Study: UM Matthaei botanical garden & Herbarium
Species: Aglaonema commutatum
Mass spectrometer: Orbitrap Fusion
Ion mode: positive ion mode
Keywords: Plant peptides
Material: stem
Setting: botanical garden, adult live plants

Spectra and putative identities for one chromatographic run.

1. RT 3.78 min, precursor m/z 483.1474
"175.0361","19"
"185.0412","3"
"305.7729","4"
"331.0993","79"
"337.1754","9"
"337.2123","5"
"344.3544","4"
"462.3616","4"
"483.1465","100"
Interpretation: Composition C20H28NaO12+; not identified further. Estimated probability 0.99.
Chance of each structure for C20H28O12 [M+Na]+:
- 8% Methyl salicylate O-[rhamnosyl-(1->6)-glucoside], COC(=O)c1ccccc1OC1OC(COC2OC(C)C(O)C(O)C2O)C(O)C(O)C1O
- 6% COc1ccccc1C(=O)OC1OC(COC2OC(C)C(O)C(O)C2O)C(O)C(O)C1O
- 3% COC(=O)c1ccccc1OC1OC(CO)C(O)C(O)C1OC1OC(C)C(O)C(O)C1O
- 83% something else

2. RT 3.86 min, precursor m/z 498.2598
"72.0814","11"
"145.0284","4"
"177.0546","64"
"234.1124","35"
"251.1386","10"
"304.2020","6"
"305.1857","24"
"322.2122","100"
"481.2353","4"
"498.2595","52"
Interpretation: C27H35N3O6, [M+H]+: Di-feruloyl-spermidine or an isomer (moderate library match). COc1cc(C=CC(=O)NCCCCNCCCNC(=O)C=Cc2ccc(O)c(OC)c2)ccc1O. (Benzenoids / Phenols)

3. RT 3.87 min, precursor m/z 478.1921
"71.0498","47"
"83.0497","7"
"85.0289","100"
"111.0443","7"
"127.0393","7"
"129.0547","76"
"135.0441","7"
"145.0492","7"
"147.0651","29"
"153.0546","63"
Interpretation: Level 2: C20H28O12 | [M+NH4]+ | COC(=O)c1ccccc1OC1OC(CO)C(O)C(O)C1OC1OC(C)C(O)C(O)C1O A positional isomer or stereoisomer could give the same spectrum. Class: Organic oxygen compounds / Organooxygen compounds.

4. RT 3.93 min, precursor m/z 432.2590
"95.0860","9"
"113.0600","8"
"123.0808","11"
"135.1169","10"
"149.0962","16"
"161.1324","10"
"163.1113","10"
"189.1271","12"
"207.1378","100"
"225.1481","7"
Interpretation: C21H38NO8+; most likely C21H34O8 as [M+NH4]+. No structure assigned. Estimated probability 0.95.

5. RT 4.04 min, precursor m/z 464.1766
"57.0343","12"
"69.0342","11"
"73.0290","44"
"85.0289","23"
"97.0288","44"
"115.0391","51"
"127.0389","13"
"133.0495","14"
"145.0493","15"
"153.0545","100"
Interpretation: C19H26O12, seen as [M+NH4]+. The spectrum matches Gaultherin, COC(=O)c1ccccc1OC1OC(COC2OCC(O)C(O)C2O)C(O)C(O)C1O (MSI level 2). No standard was run, so an isomer is possible. (Organic oxygen compounds > Organooxygen compounds)

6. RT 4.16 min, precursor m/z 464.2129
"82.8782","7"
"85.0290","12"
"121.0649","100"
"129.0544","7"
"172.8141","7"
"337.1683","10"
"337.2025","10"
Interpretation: Fragments: 121.0649 C8H9O+, 85.0290 C4H5O2+. C20H34NO11+; most likely C20H30O11 as [M+NH4]+. No structure assigned. Estimated probability 0.96.
Chance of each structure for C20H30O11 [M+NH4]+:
- 7% COc1ccccc1COC1OC(COC2OC(C)C(O)C(O)C2O)C(O)C(O)C1O (in silico)
- 6% CC1OC(OCC2OC(Oc3ccc(CCO)cc3)C(O)C(O)C2O)C(O)C(O)C1O
- 87% something else

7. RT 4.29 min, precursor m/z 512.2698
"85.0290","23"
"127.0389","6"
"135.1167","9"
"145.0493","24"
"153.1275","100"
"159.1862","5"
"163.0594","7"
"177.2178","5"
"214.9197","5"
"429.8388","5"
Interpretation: Main product ions: 153.1275 C10H17O+, 145.0493 C6H9O4+, 135.1167 C10H15+, 85.0290 C4H5O2+. C22H42NO12+; most likely C22H38O12 as [M+NH4]+. No structure assigned. Estimated probability 0.97.

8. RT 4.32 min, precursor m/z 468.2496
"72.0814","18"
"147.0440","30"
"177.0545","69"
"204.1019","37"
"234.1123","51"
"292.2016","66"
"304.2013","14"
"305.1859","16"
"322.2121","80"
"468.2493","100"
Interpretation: Composition C26H34N3O5+; not identified further. Estimated probability 1.00.

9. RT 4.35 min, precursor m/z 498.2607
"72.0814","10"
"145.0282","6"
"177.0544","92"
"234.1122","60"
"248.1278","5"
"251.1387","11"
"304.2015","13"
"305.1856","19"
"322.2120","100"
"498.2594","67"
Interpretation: Main product ions: 322.2120 C17H28N3O3+, 305.1856 C17H25N2O3+, 234.1122 C13H16NO3+, 177.0544 C10H9O3+, 145.0282 C9H5O2+. Level 2: Di-feruloyl-spermidine | C27H35N3O6 | [M+H]+ | COc1cc(C=CC(=O)NCCCCNCCCNC(=O)C=Cc2ccc(O)c(OC)c2)ccc1O

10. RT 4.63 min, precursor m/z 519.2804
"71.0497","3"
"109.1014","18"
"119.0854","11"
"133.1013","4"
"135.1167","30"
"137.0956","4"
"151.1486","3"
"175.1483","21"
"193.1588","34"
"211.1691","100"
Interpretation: Fragment formulas: 211.1691 C13H23O2+, 193.1588 C13H21O+, 175.1483 C13H19+, 135.1167 C10H15+, 119.0854 C9H11+, 109.1014 C8H13+. Composition C25H43O11+; not identified further. Class: Fatty Acyls. Estimated probability 0.94.

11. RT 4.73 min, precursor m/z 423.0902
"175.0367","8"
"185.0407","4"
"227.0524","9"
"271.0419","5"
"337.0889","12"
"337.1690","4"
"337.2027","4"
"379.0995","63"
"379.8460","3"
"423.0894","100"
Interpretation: C17H20NaO11+; most likely C17H20O11 as [M+Na]+. No structure assigned. Class: Organooxygen compounds. Estimated probability 0.98.
Chance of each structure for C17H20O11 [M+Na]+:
- 21% COC(=O)c1ccccc1OC1OC(COC(=O)CC(=O)O)C(O)C(O)C1O (in silico)
- 79% something else

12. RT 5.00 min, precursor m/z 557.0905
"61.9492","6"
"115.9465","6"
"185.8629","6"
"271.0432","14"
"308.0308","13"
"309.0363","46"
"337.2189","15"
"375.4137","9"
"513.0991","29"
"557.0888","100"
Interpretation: Peaks explained: 513.0991 C23H22NaO12+, 309.0363 C15H10NaO6+, 271.0432 C9H12NaO8+. C24H22NaO14+; most likely C24H22O14 as [M+Na]+. No structure assigned. Class: Flavonoids. Estimated probability 0.93.
Chance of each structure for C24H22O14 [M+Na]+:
- 49% UNII-Y21Y84KXUM, O=C(O)CC(=O)OCC1OC(Oc2c(-c3ccc(O)cc3)oc3cc(O)cc(O)c3c2=O)C(O)C(O)C1O
- 13% O=C(O)CC(=O)OC1C(O)C(CO)OC(Oc2c(-c3ccc(O)cc3)oc3cc(O)cc(O)c3c2=O)C1O
- 11% O=C(O)CC(=O)OC1C(CO)OC(Oc2c(-c3ccc(O)cc3)oc3cc(O)cc(O)c3c2=O)C(O)C1O
- 27% something else

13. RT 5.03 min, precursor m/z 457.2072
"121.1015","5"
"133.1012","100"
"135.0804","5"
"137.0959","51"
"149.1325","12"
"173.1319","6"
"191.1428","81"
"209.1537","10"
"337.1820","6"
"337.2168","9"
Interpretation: Peaks explained: 191.1428 C13H19O+, 137.0959 C9H13O+, 133.1012 C10H13+. C22H33O10+; most likely C22H32O10 as [M+H]+. No structure assigned. Class: Fatty Acyls. Estimated probability 0.96.
Chance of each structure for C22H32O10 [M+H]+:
- 19% CC1=CC(=O)CC(C)(C)C1C=CC(C)OC1OC(COC(=O)CC(=O)O)C(O)C(O)C1O (in silico)
- 81% something else

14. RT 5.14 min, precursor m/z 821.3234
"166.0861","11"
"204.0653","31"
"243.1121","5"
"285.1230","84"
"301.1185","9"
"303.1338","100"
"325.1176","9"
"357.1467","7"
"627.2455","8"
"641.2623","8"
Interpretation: Peaks explained: 325.1176 C18H17N2O4+, 303.1338 C16H19N2O4+, 301.1185 C16H17N2O4+, 285.1230 C16H17N2O3+, 204.0653 C11H10NO3+, 166.0861 C9H12NO2+. C41H49N4O14+; most likely C41H48N4O14 as [M+H]+. No structure assigned. Class: Tetrapyrroles and derivatives. Estimated probability 0.97.
Chance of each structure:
- 10% COC(=O)C1C(=O)c2c([nH]c(Cc3[nH]c(C=O)c(C)c3CCOC3OC(CO)C(O)C(O)C3O)c2C)C1c1[nH]c(C=C2NC(=O)C(C3CO3)=C2C)c(C)c1CCC(=O)O as [M+H]+ (in silico)
- 4% Ep-PxB-2, COC(=O)C1C(=O)c2c([nH]c(Cc3[nH]c(C=O)c(C)c3CCOC3OC(CO)C(O)C(O)C3O)c2C)C1c1[nH]c(C=C2NC(=O)C(C(O)CO)=C2C)c(C)c1CCC(=O)O as [M+H-H2O]+
- 3% COC(=O)C1C(=O)c2c([nH]c(Cc3[nH]c(C=O)c(C)c3CCOC3OC(CO)C=C(O)C3O)c2C)C1c1[nH]c(C=C2NC(=O)C(C(O)CO)=C2C)c(C)c1CCC(=O)O as [M+H]+ (in silico)
- 83% something else

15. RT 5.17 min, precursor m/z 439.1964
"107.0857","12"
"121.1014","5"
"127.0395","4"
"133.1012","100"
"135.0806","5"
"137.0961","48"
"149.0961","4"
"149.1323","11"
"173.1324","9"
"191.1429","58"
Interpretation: Peaks explained: 191.1429 C13H19O+, 133.1012 C10H13+. Composition C22H31O9+; not identified further. Estimated probability 0.94.

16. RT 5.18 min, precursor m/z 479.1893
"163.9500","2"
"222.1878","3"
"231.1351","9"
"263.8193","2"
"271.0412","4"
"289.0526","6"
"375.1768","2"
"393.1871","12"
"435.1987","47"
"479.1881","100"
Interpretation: Assigned ions: 435.1987 C21H32NaO8+, 393.1871 C19H30NaO7+, 289.0526 C9H14NaO9+, 231.1351 C13H20NaO2+. C22H32NaO10+; most likely C22H32O10 as [M+Na]+. No structure assigned. Estimated probability 0.96.
Chance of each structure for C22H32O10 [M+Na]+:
- 16% CC1=CC(=O)CC(C)(C)C1C=CC(C)OC1OC(COC(=O)CC(=O)O)C(O)C(O)C1O (in silico)
- 84% something else

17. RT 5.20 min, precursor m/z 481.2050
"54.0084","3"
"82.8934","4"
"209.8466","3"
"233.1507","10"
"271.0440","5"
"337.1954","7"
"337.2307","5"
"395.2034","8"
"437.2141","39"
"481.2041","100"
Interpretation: C22H34NaO10+; most likely C22H34O10 as [M+Na]+. No structure assigned. Estimated probability 0.94.
Chance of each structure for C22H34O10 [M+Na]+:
- 29% CC1=CC(=O)CC(C)(C)C1CCC(C)OC1OC(COC(=O)CC(=O)O)C(O)C(O)C1O
- 71% something else

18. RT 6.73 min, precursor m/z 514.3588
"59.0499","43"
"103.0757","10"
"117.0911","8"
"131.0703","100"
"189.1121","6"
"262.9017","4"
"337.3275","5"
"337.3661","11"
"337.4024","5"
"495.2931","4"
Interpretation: Fragment formulas: 131.0703 C6H11O3+, 117.0911 C6H13O2+, 103.0757 C5H11O2+, 59.0499 C3H7O+. C24H52NO10+; most likely C24H48O10 as [M+NH4]+. No structure assigned. Estimated probability 0.97.
Chance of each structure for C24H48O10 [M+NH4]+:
- 16% CC(O)COC(C)COC(C)COC(C)COC(C)COC(C)COC(C)COC(C)C(=O)O (in silico)
- 8% CC(O)COC(C)COC(C)COC(C)C(=O)OC(C)COC(C)COC(C)COC(C)CO
- 4% CC(O)COC(C)COC(C)COC(C)COC(C)COC(C)COC(C)COCCC(=O)O
- 72% something else

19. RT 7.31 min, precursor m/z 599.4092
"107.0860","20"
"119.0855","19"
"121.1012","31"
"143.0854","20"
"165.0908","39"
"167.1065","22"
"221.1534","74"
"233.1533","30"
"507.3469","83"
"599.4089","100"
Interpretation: Composition C40H55O4+; not identified further. Estimated probability 0.99.

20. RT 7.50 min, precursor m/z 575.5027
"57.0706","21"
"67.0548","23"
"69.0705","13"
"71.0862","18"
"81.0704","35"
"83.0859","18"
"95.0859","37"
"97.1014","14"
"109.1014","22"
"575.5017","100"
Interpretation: Composition C37H67O4+; not identified further. Class: Glycerolipids. Estimated probability 1.00.

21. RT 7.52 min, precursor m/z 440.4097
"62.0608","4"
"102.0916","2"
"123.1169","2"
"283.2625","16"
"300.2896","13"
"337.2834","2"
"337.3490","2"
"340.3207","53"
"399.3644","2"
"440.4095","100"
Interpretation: C27H54NO3+; most likely C27H53NO3 as [M+H]+. No structure assigned. Class: Fatty Acyls. Estimated probability 0.96.
Chance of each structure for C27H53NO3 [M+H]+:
- 20% CCCCCCCCCCCCCCCC(=O)OCCN1C(C)(C)CC(O)CC1(C)C (in silico)
- 80% something else

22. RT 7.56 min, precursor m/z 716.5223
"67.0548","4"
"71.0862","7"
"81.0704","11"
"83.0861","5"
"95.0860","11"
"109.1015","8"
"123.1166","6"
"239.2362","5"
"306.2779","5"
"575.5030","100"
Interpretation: Fragment formulas: 575.5030 C37H67O4+, 81.0704 C6H9+. Lipid: PE 34:2 (C39H74NO8P, [M+H]+).

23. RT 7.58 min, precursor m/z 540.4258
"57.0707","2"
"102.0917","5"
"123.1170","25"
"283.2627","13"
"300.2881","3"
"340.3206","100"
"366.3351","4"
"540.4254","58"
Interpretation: Assigned ions: 340.3206 C21H42NO2+, 123.1170 C9H15+. Composition C31H58NO6+; not identified further. Class: Fatty Acyls. Estimated probability 0.99.

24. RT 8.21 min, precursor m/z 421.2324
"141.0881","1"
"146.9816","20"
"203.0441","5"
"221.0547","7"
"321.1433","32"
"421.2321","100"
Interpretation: C18H39NaO7P+; most likely C18H39O7P as [M+Na]+. No structure assigned. Class: Organic phosphoric acids and derivatives. Estimated probability 1.00.
Chance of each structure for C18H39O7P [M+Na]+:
- 17% Tri(butoxyethyl)phosphate, CCCCOCCOP(=O)(OCCOCCCC)OCCOCCCC
- 83% something else

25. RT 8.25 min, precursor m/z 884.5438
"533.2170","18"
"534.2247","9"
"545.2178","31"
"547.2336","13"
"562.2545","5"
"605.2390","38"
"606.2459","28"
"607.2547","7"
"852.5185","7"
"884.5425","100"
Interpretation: Not annotated.

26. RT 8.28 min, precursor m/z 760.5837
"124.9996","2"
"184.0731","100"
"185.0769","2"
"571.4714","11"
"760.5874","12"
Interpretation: phosphatidylcholine; PC 34:1; C42H82NO8P; [M+H]+.

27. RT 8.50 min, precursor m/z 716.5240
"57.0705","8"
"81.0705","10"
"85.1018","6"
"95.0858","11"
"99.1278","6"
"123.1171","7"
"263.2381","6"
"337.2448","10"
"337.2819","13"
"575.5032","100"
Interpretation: Fragments: 575.5032 C37H67O4+, 95.0858 C7H11+. PE 34:2, C39H74NO8P, [M+H]+; phosphatidylethanolamine by its class-specific fragments.
